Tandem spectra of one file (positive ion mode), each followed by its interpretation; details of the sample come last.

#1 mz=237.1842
(57.0701, 184) [C4H9+],(69.0700, 133) [C5H9+],(81.0699, 266) [C6H9+],(83.0855, 195) [C6H11+],(93.0700, 107) [C7H9+]
(95.0855, 400) [C7H11+],(97.1012, 118) [C7H13+],(107.0855, 234) [C8H11+],(109.1012, 372) [C8H13+],(118.0651, 117)
(121.1011, 326) [C9H13+],(123.1168, 229) [C9H15+],(135.1168, 323) [C10H15+],(137.1326, 85) [C10H17+],(139.1116, 81) [C9H15O+]
(145.1011, 84),(149.0959, 105) [C10H13O+],(149.1325, 134) [C11H17+],(153.0909, 138) [C9H13O2+],(161.1325, 135) [C12H17+]
(163.1118, 96) [C11H15O+],(163.1480, 235) [C12H19+],(167.1067, 122) [C10H15O2+],(175.1483, 80) [C13H19+],(177.1274, 149) [C12H17O+]
(177.1637, 610) [C13H21+],(181.1013, 103),(181.1221, 338) [C11H17O2+],(191.1793, 588) [C14H23+],(195.1168, 113)
(201.1636, 249) [C15H21+],(209.1325, 195),(219.1380, 92),(219.1740, 420) [C15H23O+],(223.0636, 102)
(237.1848, 999) [C15H25O2+ precursor]
ID: Ion formula C15H25O2+; adduct and structure open. (p = 1.00). Observed at 19.2 min.

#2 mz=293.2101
(57.0700, 98) [C4H9+],(69.0700, 84) [C5H9+],(71.0855, 138) [C5H11+],(81.0699, 180) [C6H9+],(83.0855, 97) [C6H11+]
(85.0647, 69) [C5H9O+],(95.0856, 234) [C7H11+],(97.1011, 79) [C7H13+],(105.0700, 65) [C8H9+],(107.0857, 138) [C8H11+]
(109.0647, 67) [C7H9O+],(109.1012, 232) [C8H13+],(119.0856, 84) [C9H11+],(121.1011, 153) [C9H13+],(123.0803, 89) [C8H11O+]
(123.1167, 154) [C9H15+],(133.1012, 97) [C10H13+],(135.1168, 101) [C10H15+],(137.1325, 67) [C10H17+],(147.1167, 104) [C11H15+]
(149.0234, 161),(149.1324, 85) [C11H17+],(161.1323, 88) [C12H17+],(173.1321, 88) [C13H17+],(175.1481, 73) [C13H19+]
(215.1793, 106) [C16H23+],(229.1947, 100) [C17H25+],(233.1898, 137) [C16H25O+],(247.1475, 80),(247.2054, 101) [C17H27O+]
(257.1891, 81) [C18H25O+],(261.1840, 88) [C17H25O2+],(275.1426, 124),(275.1997, 308) [C18H27O2+],(275.2361, 74)
(293.2090, 999) [C18H29O3+ precursor]
ID: Ion formula C18H29O3+; adduct and structure open. (p = 0.99). Observed at 19.3 min.

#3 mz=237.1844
(57.0701, 327) [C4H9+],(69.0699, 196) [C5H9+],(81.0699, 371) [C6H9+],(83.0491, 130) [C5H7O+],(83.0857, 287) [C6H11+]
(85.0648, 181) [C5H9O+],(95.0855, 487) [C7H11+],(107.0491, 394) [C7H7O+],(107.0853, 279) [C8H11+],(109.1011, 334) [C8H13+]
(121.1011, 434) [C9H13+],(123.1170, 313) [C9H15+],(135.1166, 352) [C10H15+],(137.1325, 127) [C10H17+],(145.1008, 130)
(149.0595, 132),(149.1327, 301) [C11H17+],(153.0907, 142) [C9H13O2+],(153.1276, 138) [C10H17O+],(161.1325, 161) [C12H17+]
(163.1118, 141) [C11H15O+],(163.1481, 179) [C12H19+],(177.1639, 385) [C13H21+],(181.1011, 140),(181.1221, 403) [C11H17O2+]
(191.1426, 134) [C13H19O+],(191.1794, 778) [C14H23+],(194.0963, 120),(195.1164, 297),(201.1638, 226) [C15H21+]
(209.1324, 257),(219.1378, 436),(219.1742, 470) [C15H23O+],(219.2110, 141),(223.0638, 202)
(237.1843, 999) [C15H25O2+ precursor]
ID: Ion C15H25O2+, likely [M+H]+ of C15H24O2; structure open. (p = 1.00). Observed at 19.6 min.
Candidates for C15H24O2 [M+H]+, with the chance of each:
- 38% farnesoic acid, CC(C)=CCCC(C)=CCCC(C)=CC(=O)O
- 6% Geranyl tiglate, CC=C(C)C(=O)OCC=C(C)CCC=C(C)C
- 5% Sanghuanglin, C=C1CCCC(C)(C)C1CCC(C)=CC(=O)O
- 3% 2,7,11-trimethyldodeca-2,4,10-trienoic acid, CC(C)=CCCC(C)CC=CC=C(C)C(=O)O
- 48% none of these

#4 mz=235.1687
(57.0699, 47) [C4H9+],(69.0698, 45) [C5H9+],(81.0699, 107) [C6H9+],(83.0491, 90) [C5H7O+],(83.0855, 50) [C6H11+]
(91.0540, 37) [C7H7+],(93.0698, 53) [C7H9+],(95.0855, 158) [C7H11+],(105.0697, 59) [C8H9+],(107.0855, 80) [C8H11+]
(109.1011, 100) [C8H13+],(119.0855, 118) [C9H11+],(121.1011, 115) [C9H13+],(123.1166, 66) [C9H15+],(133.1011, 122) [C10H13+]
(135.1167, 84) [C10H15+],(137.1324, 40) [C10H17+],(147.1166, 101) [C11H15+],(149.1323, 44) [C11H17+],(151.1115, 37) [C10H15O+]
(157.1011, 39) [C12H13+],(159.1167, 40) [C12H15+],(161.0961, 65) [C11H13O+],(161.1324, 156) [C12H17+],(163.1478, 36) [C12H19+]
(175.1117, 40) [C12H15O+],(175.1481, 231) [C13H19+],(177.1636, 42) [C13H21+],(179.1064, 134) [C11H15O2+],(189.1638, 235) [C14H21+]
(199.1483, 51) [C15H19+],(207.1738, 36) [C14H23O+],(217.1221, 39),(217.1584, 196) [C15H21O+],(217.1949, 168)
(235.1689, 999) [C15H23O2+ precursor]
ID: Ion formula C15H23O2+; adduct and structure open. (p = 1.00). Observed at 19.2 min.

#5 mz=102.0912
(56.0496, 26) [C3H6N+],(57.0700, 18) [C4H9+],(58.0652, 124) [C3H8N+],(60.0809, 9) [C3H10N+],(72.0806, 16) [C4H10N+]
(74.0600, 144) [C3H8NO+],(74.0964, 123) [C4H12N+],(84.0806, 12) [C5H10N+],(85.0284, 42),(102.0913, 999) [C5H12NO+ precursor]
ID: Ion formula C5H12NO+; adduct and structure open. (p = 1.00). Observed at 19.2 min.

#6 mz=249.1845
(69.0698, 82) [C5H9+],(81.0697, 98) [C6H9+],(83.0854, 95) [C6H11+],(93.0699, 81) [C7H9+],(95.0855, 206) [C7H11+]
(105.0698, 66) [C8H9+],(107.0855, 137) [C8H11+],(109.1012, 135) [C8H13+],(119.0854, 135) [C9H11+],(121.1011, 143) [C9H13+]
(123.1170, 102) [C9H15+],(133.1012, 181) [C10H13+],(135.1166, 107) [C10H15+],(147.1167, 179) [C11H15+],(149.1322, 91) [C11H17+]
(150.0674, 60) [C9H10O2+•],(161.0960, 564) [C11H13O+],(161.1324, 91) [C12H17+],(173.1323, 75) [C13H17+],(175.1119, 69) [C12H15O+]
(175.1477, 119) [C13H19+],(179.1066, 66) [C11H15O2+],(187.1484, 57) [C14H19+],(189.1273, 71) [C13H17O+],(189.1637, 379) [C14H21+]
(191.1430, 68) [C13H19O+],(191.1792, 65) [C14H23+],(193.1221, 117) [C12H17O2+],(203.1432, 69) [C14H19O+],(203.1793, 324) [C15H23+]
(206.9243, 104),(213.1637, 107) [C16H21+],(231.1378, 63),(231.1740, 569) [C16H23O+],(231.2104, 159)
(249.1845, 999) [C16H25O2+ precursor]
ID: Ion formula C16H25O2+; adduct and structure open. (p = 1.00). Observed at 19.5 min.

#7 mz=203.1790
(69.0699, 23) [C5H9+],(69.0862, 13),(71.0854, 10),(81.0698, 75) [C6H9+],(83.0855, 19) [C6H11+]
(90.0324, 10),(91.0543, 20) [C7H7+],(93.0698, 32) [C7H9+],(95.0855, 135) [C7H11+],(97.1011, 11) [C7H13+]
(105.0700, 80) [C8H9+],(107.0855, 81) [C8H11+],(109.1012, 101) [C8H13+],(119.0856, 135) [C9H11+],(121.1012, 87) [C9H13+]
(123.1166, 22) [C9H15+],(131.0857, 29) [C10H11+],(133.1011, 149) [C10H13+],(135.1169, 30) [C10H15+],(143.0855, 41)
(145.1012, 26) [C11H13+],(147.0801, 17),(147.1167, 262) [C11H15+],(153.0700, 10),(157.1013, 59)
(159.1165, 63) [C12H15+],(161.0596, 14),(161.0961, 74),(161.1323, 138) [C12H17+],(175.0749, 12)
(175.1116, 43),(175.1482, 57) [C13H19+],(185.0599, 14),(185.0962, 37),(185.1323, 71)
(203.1794, 999) [C15H23+ precursor]
ID: Ion formula C15H23+; adduct and structure open. (p = 1.00). Observed at 19.3 min.

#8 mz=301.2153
(57.0701, 43) [C4H9+],(69.0700, 43) [C5H9+],(81.0699, 69) [C6H9+],(95.0855, 130) [C7H11+],(107.0853, 59) [C8H11+]
(109.1011, 108) [C8H13+],(111.1166, 94) [C8H15+],(119.0855, 67) [C9H11+],(121.1010, 71) [C9H13+],(123.1166, 60) [C9H15+]
(131.0856, 126) [C10H11+],(133.1011, 90) [C10H13+],(135.1166, 73) [C10H15+],(137.1325, 45) [C10H17+],(145.1010, 84) [C11H13+]
(147.1169, 59) [C11H15+],(159.1168, 87) [C12H15+],(161.1325, 55) [C12H17+],(173.1325, 94) [C13H17+],(185.1324, 58) [C14H17+]
(187.1117, 420) [C13H15O+],(187.1481, 48) [C14H19+],(199.1478, 68) [C15H19+],(201.1274, 54) [C14H17O+],(213.1636, 46) [C16H21+]
(227.1794, 46) [C17H23+],(241.1581, 59) [C17H21O+],(241.1951, 91) [C18H25+],(255.1740, 73) [C18H23O+],(255.2104, 164) [C19H27+]
(269.1526, 64),(283.1684, 201),(283.2053, 193) [C20H27O+],(283.2403, 60),(287.1636, 196)
(301.2154, 999) [C20H29O2+ precursor]
ID: Ion formula C20H29O2+; adduct and structure open. (p = 1.00). Observed at 19.4 min.
Candidates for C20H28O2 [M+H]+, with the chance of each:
- 30% dehydroabietic acid, CC(C)c1ccc2c(c1)CCC1C(C)(C(=O)O)CCCC21C
- 6% CCc1c(C)ccc2c1CCC1C(C)(C(=O)O)CCCC21C
- 6% 7-oxodehydroabietinol, CC(C)c1ccc2c(c1)C(=O)CC1C(C)(CO)CCCC21C
- 58% none of these

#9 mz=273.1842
(81.0699, 16),(95.0856, 19) [C7H11+],(107.0855, 14),(109.1012, 22) [C8H13+],(119.0856, 11)
(121.1012, 14),(123.1166, 11),(131.0855, 10),(133.1012, 13),(145.1009, 17) [C11H13+]
(147.1167, 14),(157.1011, 23) [C12H13+],(159.1169, 19) [C12H15+],(161.1323, 11),(171.1166, 19) [C13H15+]
(173.1325, 16),(175.1116, 10),(175.1479, 10),(185.1323, 18) [C14H17+],(187.1479, 11)
(189.1272, 11),(199.1121, 10),(199.1478, 15),(203.1066, 11),(213.1273, 13)
(213.1636, 37) [C16H21+],(215.1793, 16),(217.1219, 13),(227.1793, 57) [C17H23+],(231.1375, 10)
(237.1636, 13),(245.1895, 19) [C17H25O+],(255.1376, 12),(255.1739, 404) [C18H23O+],(255.2093, 40)
(273.1841, 999) [C18H25O2+ precursor]
ID: Ion formula C18H25O2+; adduct and structure open. (p = 1.00). Observed at 19.3 min.

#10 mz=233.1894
(59.0492, 47) [C3H7O+],(69.0699, 62) [C5H9+],(81.0699, 62) [C6H9+],(93.0698, 53) [C7H9+],(95.0856, 174) [C7H11+]
(105.0699, 92) [C8H9+],(107.0856, 101) [C8H11+],(109.1012, 111) [C8H13+],(113.0961, 135) [C7H13O+],(119.0855, 144) [C9H11+]
(121.1012, 130) [C9H13+],(123.0803, 45) [C8H11O+],(123.1166, 69) [C9H15+],(131.0855, 70) [C10H11+],(133.1012, 100) [C10H13+]
(135.1170, 63) [C10H15+],(145.1012, 115) [C11H13+],(147.1167, 57) [C11H15+],(149.1325, 78) [C11H17+],(159.1169, 159) [C12H15+]
(161.1327, 62) [C12H17+],(163.1117, 55) [C11H15O+],(163.1481, 66) [C12H19+],(173.1326, 192) [C13H17+],(175.1480, 117) [C13H19+]
(177.0911, 51),(177.1274, 77) [C12H17O+],(177.1639, 42) [C13H21+],(187.1482, 231) [C14H19+],(189.1638, 85) [C14H21+]
(191.1432, 289) [C13H19O+],(191.1794, 51) [C14H23+],(215.1062, 43),(215.1430, 191),(215.1792, 300) [C16H23+]
(233.1898, 999) [C16H25O+ precursor]
ID: Ion formula C16H25O+; adduct and structure open. (p = 1.00). Observed at 19.3 min.

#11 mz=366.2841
(53.9956, 28),(57.0700, 99) [C4H9+],(59.0493, 143) [C3H7O+],(69.8810, 32),(71.0855, 149) [C5H11+]
(77.0597, 154) [C3H9O2+],(81.0699, 54) [C6H9+],(85.1012, 90) [C6H13+],(87.0440, 260) [C4H7O2+],(89.0597, 107) [C4H9O2+]
(95.0857, 48) [C7H11+],(103.0390, 257) [C4H7O3+],(103.0754, 105) [C5H11O2+],(107.0704, 77) [C4H11O3+],(109.1012, 76) [C8H13+]
(133.0861, 37),(163.0964, 999) [C7H15O4+],(191.0916, 153) [C8H15O5+],(209.1019, 133) [C8H17O6+],(212.2059, 34)
(240.0274, 203),(284.2954, 36),(331.2272, 32),(348.2029, 69)
ID: Ion C18H40NO6+, likely [M+NH4]+ of C18H36O6; structure open. Likely class: Carboxylic acids and derivatives. (p = 0.96). Observed at 19.6 min.
Candidates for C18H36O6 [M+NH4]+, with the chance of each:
- 19% CCCCCCCCCCOC(=O)COCCOCCOCCO (in silico)
- 81% none of these

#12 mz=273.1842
(57.0701, 16),(81.0699, 20),(83.0855, 13),(95.0855, 20),(107.0856, 16)
(109.1012, 25),(119.0855, 16),(121.1011, 18),(129.0182, 33),(131.0858, 14)
(133.1010, 18),(135.1169, 17),(145.1011, 25),(147.1165, 27),(149.1326, 19)
(157.1012, 51) [C12H13+],(159.1165, 27),(161.1324, 16),(171.1168, 17),(173.1326, 20)
(175.1115, 15),(175.1484, 13),(185.1326, 22),(187.1486, 13),(189.1280, 12)
(199.1486, 23),(203.1065, 12),(213.1639, 32),(215.1790, 21),(227.1793, 950) [C17H23+]
(231.1374, 13),(245.1898, 65) [C17H25O+],(255.1378, 17),(255.1740, 339) [C18H23O+],(255.2100, 76)
(273.1840, 999) [C18H25O2+ precursor]
ID: Ion formula C18H25O2+; adduct and structure open. (p = 1.00). Observed at 19.6 min.

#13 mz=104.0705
(56.0496, 999) [C3H6N+],(57.0336, 90) [C3H5O+],(58.0652, 229) [C3H8N+],(66.8910, 53),(72.0443, 105) [C3H6NO+]
(72.9551, 62),(74.0601, 61) [C3H8NO+],(86.0599, 152) [C4H8NO+],(96.0832, 54),(104.0706, 377) [C4H10NO2+ precursor]
ID: Ion formula C4H10NO2+; adduct and structure open. (p = 1.00). Observed at 19.3 min.

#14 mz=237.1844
(57.0700, 95) [C4H9+],(69.0699, 65) [C5H9+],(81.0699, 146) [C6H9+],(83.0855, 169) [C6H11+],(95.0855, 193) [C7H11+]
(97.1013, 91) [C7H13+],(107.0855, 109) [C8H11+],(109.1012, 182) [C8H13+],(111.0804, 51) [C7H11O+],(119.0855, 51) [C9H11+]
(121.1011, 199) [C9H13+],(123.1167, 151) [C9H15+],(125.0960, 100) [C8H13O+],(135.1168, 125) [C10H15+],(137.1325, 55) [C10H17+]
(145.1011, 48),(149.0961, 47) [C10H13O+],(149.1325, 96) [C11H17+],(151.1118, 60) [C10H15O+],(153.0909, 214) [C9H13O2+]
(159.1168, 50) [C12H15+],(163.1119, 64) [C11H15O+],(163.1481, 100) [C12H19+],(175.1481, 50) [C13H19+],(177.1637, 227) [C13H21+]
(181.1014, 63),(181.1221, 129) [C11H17O2+],(191.1794, 226) [C14H23+],(195.1167, 71),(201.1637, 115) [C15H21+]
(209.1325, 49),(219.1167, 55),(219.1381, 49),(219.1742, 177) [C15H23O+],(223.0635, 121)
(237.1845, 999) [C15H25O2+ precursor]
ID: Ion formula C15H25O2+; adduct and structure open. (p = 1.00). Observed at 19.4 min.

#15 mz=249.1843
(69.0700, 52) [C5H9+],(81.0699, 91) [C6H9+],(83.0855, 53) [C6H11+],(93.0700, 59) [C7H9+],(95.0855, 179) [C7H11+]
(107.0855, 98) [C8H11+],(109.1012, 147) [C8H13+],(119.0855, 96) [C9H11+],(121.1011, 142) [C9H13+],(123.1167, 78) [C9H15+]
(133.1011, 172) [C10H13+],(135.1168, 114) [C10H15+],(139.0753, 43) [C8H11O2+],(147.1167, 123) [C11H15+],(149.1325, 83) [C11H17+]
(150.0675, 100) [C9H10O2+•],(151.1118, 53) [C10H15O+],(153.0911, 55) [C9H13O2+],(161.0961, 484) [C11H13O+],(161.1325, 78) [C12H17+]
(163.1480, 44) [C12H19+],(165.1271, 53) [C11H17O+],(167.1068, 55) [C10H15O2+],(175.1119, 57) [C12H15O+],(175.1482, 106) [C13H19+]
(176.1193, 47),(179.1067, 62) [C11H15O2+],(187.1481, 60) [C14H19+],(189.1270, 66) [C13H17O+],(189.1638, 357) [C14H21+]
(193.1222, 112) [C12H17O2+],(203.1794, 345) [C15H23+],(213.1637, 100) [C16H21+],(231.1742, 501) [C16H23O+],(231.2105, 60)
(249.1845, 999) [C16H25O2+ precursor]
ID: Ion formula C16H25O2+; adduct and structure open. (p = 1.00). Observed at 19.3 min.

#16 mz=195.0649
(57.0701, 12),(81.0699, 26),(83.0491, 13),(83.0855, 15),(89.0597, 115)
(93.0699, 28),(95.0855, 25),(97.0647, 12),(107.0854, 31),(109.1012, 14)
(111.0803, 18),(121.0645, 14),(121.1013, 37),(123.1168, 14),(125.0960, 18)
(133.0856, 40),(133.1011, 10),(135.0806, 13),(135.1167, 91),(137.0960, 13)
(139.0751, 15),(139.1117, 13),(149.1325, 37),(159.1169, 17),(163.0389, 999) [C9H7O3+]
(163.0602, 26),(163.0751, 55),(167.0853, 28),(177.0910, 31),(177.1270, 46)
(177.1635, 36),(180.0935, 15),(181.0710, 88),(195.0650, 16) [C10H11O4+ precursor]
ID: Ion C10H11O4+, likely [M+H]+ of C10H10O4; structure open. Likely class: Benzene and substituted derivatives. (p = 0.98). Observed at 19.3 min.
Candidates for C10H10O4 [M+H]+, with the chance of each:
- 30% Dimethyl phthalate, COC(=O)c1ccccc1C(=O)OC
- 70% none of these

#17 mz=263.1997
(69.0699, 132) [C5H9+],(81.0698, 162) [C6H9+],(83.0855, 102) [C6H11+],(93.0699, 93) [C7H9+],(95.0855, 265) [C7H11+]
(97.1012, 70) [C7H13+],(105.0698, 77) [C8H9+],(107.0855, 199) [C8H11+],(109.0648, 68) [C7H9O+],(109.1012, 269) [C8H13+]
(119.0855, 111) [C9H11+],(121.1012, 246) [C9H13+],(123.1168, 181) [C9H15+],(133.1010, 177) [C10H13+],(135.1167, 220) [C10H15+]
(137.1324, 74) [C10H17+],(147.1167, 219) [C11H15+],(149.1325, 211) [C11H17+],(161.1325, 176) [C12H17+],(163.1482, 94) [C12H19+]
(167.1065, 70) [C10H15O2+],(175.1479, 129) [C13H19+],(179.1064, 80) [C11H15O2+],(187.1479, 69) [C14H19+],(189.1275, 97) [C13H17O+]
(189.1639, 137) [C14H21+],(193.1223, 84) [C12H17O2+],(203.1430, 91) [C14H19O+],(203.1793, 399) [C15H23+],(207.1379, 93) [C13H19O2+]
(217.1949, 291) [C16H25+],(227.1792, 133) [C17H23+],(245.1533, 131),(245.1897, 362) [C17H25O+],(245.2267, 93)
(263.2000, 999) [C17H27O2+ precursor]
ID: Ion formula C17H27O2+; adduct and structure open. (p = 0.99). Observed at 19.3 min.

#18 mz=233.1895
(81.0699, 85) [C6H9+],(83.0855, 50) [C6H11+],(93.0699, 53) [C7H9+],(95.0855, 162) [C7H11+],(105.0698, 73) [C8H9+]
(107.0854, 117) [C8H11+],(109.1012, 121) [C8H13+],(111.0803, 44) [C7H11O+],(113.0960, 124) [C7H13O+],(119.0855, 128) [C9H11+]
(121.1012, 141) [C9H13+],(123.1169, 79) [C9H15+],(131.0854, 52) [C10H11+],(133.1012, 106) [C10H13+],(135.1168, 107) [C10H15+]
(137.0962, 54) [C9H13O+],(145.1016, 80) [C11H13+],(147.1167, 71) [C11H15+],(149.1325, 110) [C11H17+],(159.1167, 118) [C12H15+]
(161.1322, 48) [C12H17+],(163.1480, 71) [C12H19+],(173.0960, 47),(173.1323, 161) [C13H17+],(175.1113, 48) [C12H15O+]
(175.1479, 120) [C13H19+],(177.1271, 80) [C12H17O+],(177.1637, 61) [C13H21+],(187.1481, 123) [C14H19+],(189.1637, 107) [C14H21+]
(191.1067, 48),(191.1429, 269) [C13H19O+],(215.1064, 51),(215.1431, 118),(215.1793, 320) [C16H23+]
(233.1897, 999) [C16H25O+ precursor]
ID: Ion formula C16H25O+; adduct and structure open. (p = 1.00). Observed at 19.6 min.

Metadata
Instrument: Q Exactive HF
Extract: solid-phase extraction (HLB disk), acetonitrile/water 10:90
Method: LC-HRMS Q Exactive HF, positive mode
Material: river surface water
Setting: river, Luxembourg monitoring
Title: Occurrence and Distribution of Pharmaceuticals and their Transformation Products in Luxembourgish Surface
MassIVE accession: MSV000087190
